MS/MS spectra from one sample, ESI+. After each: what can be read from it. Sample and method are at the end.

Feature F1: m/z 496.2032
133.0497 5 C5H9O4+
145.0481 5 C6H9O4+
153.0567 15 C11H7N+•
154.0611 5
170.0593 5 C11H8NO+
185.0824 100 C12H11NO+•
186.0858 12
317.1242 8
337.1070 8
347.1356 10
What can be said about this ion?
The ion is C20H34NO13+. It comes off at 2.1 min.

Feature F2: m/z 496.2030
133.0492 7 C5H9O4+
170.0569 11 C8H10O4+•
185.0825 100 C12H11NO+•
186.0860 19
209.0811 6 C11H13O4+
251.0967 6
281.1375 6 C15H21O5+
283.1519 6 C15H23O5+
337.1078 11
347.1344 12
What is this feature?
The ion is C20H34NO13+. It comes off at 2.0 min.

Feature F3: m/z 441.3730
95.0858 30 C7H11+
109.1057 27
123.1182 24
137.1334 24
191.1826 31
235.1686 27 C15H23O2+
405.3518 54 C30H45+ loss of 2 H2O
423.3617 100 C30H47O+ loss of H2O
424.3702 23 C30H48O+•
441.3704 73 C30H49O2+ precursor
Best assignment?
The ion is C30H49O2+. It comes off at 7.6 min.

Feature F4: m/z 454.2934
99.0816 42
163.0778 37
282.2763 45 C18H36NO+ loss of C3H9O6P
313.2727 100 C19H37O3+ loss of C2H8NO4P
314.2864 26
324.2203 26
356.8515 27
435.3282 37
436.2849 28
454.2917 82 C21H45NO7P+ precursor
Identity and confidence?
Fragments are those of a lysophosphatidylethanolamine. Mass fits LPE 16:0, C21H44NO7P, as [M+H]+. It comes off at 5.9 min.

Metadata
Species: Homo sapiens
Acquired on: maXis
Preparation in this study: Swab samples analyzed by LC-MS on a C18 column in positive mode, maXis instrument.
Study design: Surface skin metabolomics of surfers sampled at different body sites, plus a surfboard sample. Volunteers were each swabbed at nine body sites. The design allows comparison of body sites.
Method: C18 column, positive mode, maXis
Material: skin swab, nose
Title: Surferbiome London
Repository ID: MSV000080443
